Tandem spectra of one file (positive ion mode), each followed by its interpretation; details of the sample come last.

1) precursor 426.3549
55.0546 ... 2 (C4H7+)
57.0337 ... 2 (C3H5O+)
60.0816 ... 4 (C3H10N+)
69.0690 ... 2
81.0704 ... 2
83.0857 ... 2
85.0287 ... 54 (C4H5O2+)
86.0322 ... 3
144.1018 ... 5 (C7H14NO2+)
367.2840 ... 4 (C22H39O4+ loss of C3H9N)
426.3577 ... 100 (C25H48NO4+ (precursor))
Composition C25H48NO4+; not identified further. Class: Fatty Acyls. RT 8.5 min.

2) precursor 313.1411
77.0384 ... 11 (C6H5+)
91.0540 ... 100 (C7H7+)
92.0577 ... 11
95.0491 ... 4 (C6H7O+)
104.1077 ... 3
105.0336 ... 50 (C7H5O+)
121.0290 ... 4
149.0230 ... 31 (C8H5O3+ loss of C11H16O)
149.0596 ... 76 (C9H9O2+ loss of C10H12O2)
150.0633 ... 5
268.1473 ... 4
Likely formula C19H20O4 ([M+H]+, ion C19H21O4+). RT 8.7 min.
Candidates for C19H20O4 [M+H]+, with the chance of each: 19% Neopentyl glycol dibenzoate, CC(C)(COC(=O)c1ccccc1)COC(=O)c1ccccc1 | 9% Benzyl butyl phthalate, CCCCOC(=O)c1ccccc1C(=O)OCc1ccccc1 | 72% none of these

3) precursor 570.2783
67.0536 ... 15
69.0706 ... 6
79.0543 ... 23
81.0704 ... 23
88.0391 ... 71
91.0541 ... 28 (C7H7+)
93.0695 ... 18 (C7H9+)
95.0846 ... 10 (C7H11+)
98.9842 ... 60 (H4O4P+)
105.0696 ... 25 (C8H9+)
106.0496 ... 73 (C3H8NO3+)
107.0856 ... 11 (C8H11+)
117.0708 ... 16 (C9H9+)
119.0857 ... 18 (C9H11+)
121.1006 ... 10 (C9H13+)
129.0692 ... 8 (C10H9+)
131.0849 ... 21 (C10H11+)
133.1019 ... 11 (C10H13+)
145.1011 ... 15 (C11H13+)
147.1156 ... 8
155.0116 ... 22
157.1001 ... 7
159.1166 ... 10 (C12H15+)
171.1143 ... 9
173.0207 ... 26 (C3H10O6P+)
184.0741 ... 15
185.1324 ... 6 (C14H17+)
242.0423 ... 8 (C6H13NO7P+)
260.0508 ... 6
293.2257 ... 10
311.2369 ... 21
385.2733 ... 100
386.2756 ... 30
398.2646 ... 7
552.2692 ... 13
570.2838 ... 47 (C28H45NO9P+ (precursor))
C28H44NO9P, [M+H]+: LPS 22:6 or an isomer (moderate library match). RT 8.8 min.

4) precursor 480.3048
44.0497 ... 22 (C2H6N+)
55.0542 ... 3
62.0600 ... 19 (C2H8NO+)
69.0694 ... 5 (C5H9+)
83.0862 ... 5 (C6H11+)
95.0859 ... 5 (C7H11+)
97.1015 ... 5 (C7H13+)
98.9838 ... 6 (H4O4P+)
198.0522 ... 4 (C5H13NO5P+)
216.0632 ... 9 (C5H15NO6P+)
308.2952 ... 14 (C20H38NO+ loss of C3H9O6P)
339.2894 ... 100 (C21H39O3+ loss of C2H8NO4P)
340.2923 ... 24
419.2563 ... 8 (C21H40O6P+ loss of C2H7NO)
462.2974 ... 23 (C23H45NO6P+ loss of H2O)
463.3023 ... 3
480.3081 ... 40 (C23H47NO7P+ (precursor))
[M+H]+ of LPE 18:1, C23H46NO7P (rule-based lipid annotation). RT 8.8 min.

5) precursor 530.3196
44.0504 ... 7 (C2H6N+)
57.0327 ... 4
67.0538 ... 5 (C5H7+)
77.0389 ... 4
79.0551 ... 5 (C6H7+)
81.0695 ... 8 (C6H9+)
91.0545 ... 10 (C7H7+)
93.0680 ... 4
95.0860 ... 8 (C7H11+)
104.1070 ... 4 (C5H14NO+)
105.0702 ... 9 (C8H9+)
119.0845 ... 5
121.1013 ... 6 (C9H13+)
184.0721 ... 7
389.3054 ... 100 (C25H41O3+ loss of C2H8NO4P)
390.3089 ... 21
522.3588 ... 6
530.3244 ... 9 (C27H49NO7P+ (precursor))
Composition C27H49NO7P+; not identified further. RT 8.8 min.

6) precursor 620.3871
86.0972 ... 5 (C5H12N+)
91.0543 ... 4 (C7H7+)
93.0696 ... 5 (C7H9+)
98.9837 ... 7 (H4O4P+)
124.9990 ... 5 (C2H6O4P+)
133.1027 ... 4
155.0103 ... 3
171.1168 ... 4
173.0208 ... 3
184.0734 ... 100 (C5H15NO4P+)
185.0751 ... 4
203.1785 ... 3
269.2275 ... 5 (C20H29+)
287.2364 ... 5 (C20H31O+)
335.0691 ... 4
361.2746 ... 28 (C23H37O3+)
362.2722 ... 5
620.3914 ... 21 (C31H59NO9P+ (precursor))
Composition C31H59NO9P+; not identified further. Class: Glycerophospholipids. RT 9.3 min.

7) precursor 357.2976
55.0544 ... 12 (C4H7+)
57.0697 ... 8 (C4H9+)
67.0545 ... 12 (C5H7+)
69.0701 ... 14 (C5H9+)
71.0866 ... 4 (C5H11+)
75.0431 ... 4 (C3H7O2+)
77.0385 ... 4
79.0540 ... 6 (C6H7+)
81.0702 ... 12 (C6H9+)
83.0858 ... 16 (C6H11+)
85.1014 ... 5 (C6H13+)
93.0698 ... 7 (C7H9+)
95.0859 ... 23 (C7H11+)
97.1016 ... 12 (C7H13+)
105.0331 ... 37
107.0866 ... 4 (C8H11+)
109.1014 ... 7 (C8H13+)
111.1174 ... 8 (C8H15+)
121.1017 ... 16 (C9H13+)
123.1171 ... 8 (C9H15+)
125.1347 ... 3
135.1169 ... 19 (C10H15+)
137.1321 ... 4 (C10H17+)
149.1327 ... 12 (C11H17+)
151.1486 ... 6 (C11H19+)
163.0753 ... 90
163.1499 ... 6
165.1630 ... 7 (C12H21+ loss of C9H20O4)
177.1632 ... 3 (C13H21+ loss of C8H20O4)
184.0733 ... 3
247.2414 ... 31 (C18H31+ loss of C3H10O4)
248.2468 ... 7
265.2529 ... 100 (C18H33O+ loss of C3H8O3)
266.2562 ... 14
339.2882 ... 36 (C21H39O3+ loss of H2O)
340.2929 ... 10
C21H40O4, [M+H]+: MG 18:1 or an isomer (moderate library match). RT 10.2 min.

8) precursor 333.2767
77.0387 ... 6 (C6H5+)
105.0337 ... 45 (C7H5O+)
106.0365 ... 3
149.0602 ... 100 (C9H9O2+ loss of C13H28)
150.0633 ... 11
Formula C22H36O2 ([M+H]+), rings plus double bonds: 5. No structure assigned. RT 10.5 min.

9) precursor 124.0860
42.0342 ... 52 (C2H4N+ loss of C4H6N2)
57.9353 ... 12
80.0490 ... 7 (C5H6N+ loss of CH4N2)
83.0620 ... 6
98.9627 ... 4
124.0871 ... 100 (C6H10N3+ (precursor))
Likely formula C6H9N3 ([M+H]+, ion C6H10N3+). RT 10.7 min.
Candidates for C6H9N3 [M+H]+, with the chance of each: 21% 2,4,6-trimethyl-1,3,5-triazine, Cc1nc(C)nc(C)n1 | 3% 3,3'-Iminobispropanenitrile, N#CCCNCCC#N | 76% none of these

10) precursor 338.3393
55.0546 ... 7 (C4H7+)
57.0700 ... 10 (C4H9+)
69.0701 ... 11 (C5H9+)
71.0856 ... 5 (C5H11+)
81.0702 ... 7 (C6H9+)
83.0858 ... 14 (C6H11+)
85.1018 ... 5 (C6H13+)
95.0861 ... 8 (C7H11+)
97.1016 ... 15 (C7H13+)
100.0766 ... 6 (C5H10NO+)
109.1016 ... 9 (C8H13+)
111.1176 ... 13 (C8H15+)
114.0920 ... 9 (C6H12NO+)
121.1014 ... 6 (C9H13+)
123.1174 ... 5 (C9H15+)
125.0965 ... 5 (C8H13O+)
125.1331 ... 6 (C9H17+)
128.1074 ... 7 (C7H14NO+)
135.1174 ... 9 (C10H15+)
137.1324 ... 4 (C10H17+)
142.1230 ... 7 (C8H16NO+ loss of C14H28)
149.1333 ... 8 (C11H17+ loss of C11H27NO)
156.1385 ... 6 (C9H18NO+ loss of C13H26)
163.1489 ... 5 (C12H19+ loss of C10H25NO)
170.1547 ... 8 (C10H20NO+ loss of C12H24)
184.1702 ... 5 (C11H22NO+ loss of C11H22)
198.1856 ... 6 (C12H24NO+ loss of C10H20)
212.2024 ... 6 (C13H26NO+ loss of C9H18)
226.2170 ... 4 (C14H28NO+ loss of C8H16)
254.2486 ... 5 (C16H32NO+ loss of C6H12)
282.2800 ... 4
303.3055 ... 20 (C22H39+ loss of H2O + NH3)
304.3075 ... 4
321.3158 ... 35 (C22H41O+ loss of NH3)
322.3171 ... 5
338.3420 ... 100 (C22H44NO+ (precursor))
Lipid FA 22:1 amide (C22H43NO, [M+H]+), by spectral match. Compound class: fatty acid amide. RT 11.2 min.

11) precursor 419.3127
57.0702 ... 30 (C4H9+)
71.0856 ... 66 (C5H11+)
72.0888 ... 4
85.1009 ... 31 (C6H13+)
121.0286 ... 5
127.1486 ... 43 (C9H19+)
149.0235 ... 100 (C8H5O3+)
150.0277 ... 8
167.0349 ... 9 (C8H7O4+)
171.1390 ... 12
293.1749 ... 6 (C17H25O4+ loss of C9H18)
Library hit: Bis(3,5,5-trimethylhexyl) phthalate; C26H42O4; [M+H]+; CC(CCOC(=O)c1ccccc1C(=O)OCCC(C)CC(C)(C)C)CC(C)(C)C. Alternative with the same formula: Maxacalcitol (C=C1C(=CC=C2CCCC3(C)C2CCC3C(C)OCCC(C)(C)O)CC(O)CC1O). RT 11.4 min.

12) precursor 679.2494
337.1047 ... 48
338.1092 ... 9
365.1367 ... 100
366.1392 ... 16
The ion is best explained as C21H48N2O20P+. RT 11.7 min.

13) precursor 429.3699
57.0701 ... 8 (C4H9+)
69.0700 ... 3
71.0853 ... 5 (C5H11+)
81.0702 ... 4 (C6H9+)
95.0848 ... 3
101.0603 ... 3
107.0853 ... 5 (C8H11+)
109.1012 ... 4 (C8H13+)
111.0449 ... 4 (C6H7O2+)
129.0553 ... 4
131.0860 ... 3
135.0795 ... 4
137.0968 ... 9 (C9H13O+)
149.0960 ... 10 (C10H13O+)
163.0761 ... 4
163.1118 ... 19 (C11H15O+)
165.0914 ... 90 (C10H13O2+)
166.0948 ... 8
175.1110 ... 5 (C12H15O+)
177.0910 ... 9 (C11H13O2+)
191.1084 ... 8
205.1231 ... 9 (C13H17O2+)
219.1386 ... 5 (C14H19O2+)
261.1859 ... 3
303.2341 ... 3
429.3725 ... 100 (C29H49O2+ (precursor))
Composition C29H49O2+; not identified further. Class: Prenol lipids. RT 11.9 min.
Candidates, with the chance of each: 12% Cc1c(C)c2c(c(C)c1O)C=CC(C)(CCCC(C)CCCC(C)CCCC(C)C)O2 as [M+H]+ | 9% Tocopherylquinone, CC1=C(C)C(=O)C(CCC(C)(O)CCCC(C)CCCC(C)CCCC(C)C)=C(C)C1=O as [M+H-H2O]+ | 4% Cc1c(C)c2c(c(C)c1O)CCC(C)(CCCC(C)CCCC(C)CCCC(C)(C)O)O2 as [M+H-H2O]+ | 3% 13-hydroxy-alpha-tocopherol, Cc1c(C)c2c(c(C)c1O)CCC(C)(CCCC(C)CCCC(C)CCCC(C)CO)O2 as [M+H-H2O]+ | 72% none of these

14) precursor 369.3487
55.0540 ... 6 (C4H7+)
57.0694 ... 7 (C4H9+)
67.0542 ... 16 (C5H7+)
69.0706 ... 11 (C5H9+)
71.0852 ... 6 (C5H11+)
79.0549 ... 12 (C6H7+)
81.0701 ... 22 (C6H9+)
91.0546 ... 13 (C7H7+)
93.0701 ... 19 (C7H9+)
95.0855 ... 32 (C7H11+)
97.1020 ... 7 (C7H13+)
105.0701 ... 34 (C8H9+)
107.0857 ... 13 (C8H11+)
109.1015 ... 26 (C8H13+)
119.0861 ... 19 (C9H11+)
121.1012 ... 6 (C9H13+)
123.1168 ... 16 (C9H15+)
133.1017 ... 8 (C10H13+)
135.1170 ... 29 (C10H15+)
136.1198 ... 6
147.1169 ... 47 (C11H15+)
149.1328 ... 11 (C11H17+)
151.1485 ... 9 (C11H19+)
161.1328 ... 28 (C12H17+)
175.1479 ... 25 (C13H19+ loss of C14H26)
179.1807 ... 7 (C13H23+ loss of C14H22)
193.1971 ... 7
203.1806 ... 10 (C15H23+ loss of C12H22)
215.1794 ... 7 (C16H23+ loss of C11H22)
229.1956 ... 6 (C17H25+ loss of C10H20)
233.2259 ... 6 (C17H29+ loss of C10H16)
247.2420 ... 7 (C18H31+ loss of C9H14)
257.2267 ... 8 (C19H29+ loss of C8H16)
273.2582 ... 7 (C20H33+ loss of C7H12)
366.1380 ... 6
369.3519 ... 100 (C27H45+ (precursor))
Composition C27H45+; not identified further. RT 12.3 min.

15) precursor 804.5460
86.0969 ... 6 (C5H12N+)
146.9818 ... 12
184.0734 ... 100 (C5H15NO4P+)
621.4836 ... 4
804.5520 ... 10 (C46H79NO8P+ (precursor))
Lipid PC 38:7 (C46H78NO8P, [M+H]+); chains and positions are not fixed. RT 12.8 min.

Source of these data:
Organism or sample type: Mus musculus
MS platform: impact II
Preparation in this study: 10 mg tissue extracted with acetonitrile:methanol:water 2:2:1, dried, resuspended in acetonitrile-water 1:1; RP C18 UHPLC (BEH C18) on Bruker Impact II QTOF, positive mode.
Method: reversed-phase C18, positive mode, Impact II QTOF
Title: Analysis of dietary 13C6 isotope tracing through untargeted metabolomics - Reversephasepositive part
Tags: Kidney
Repository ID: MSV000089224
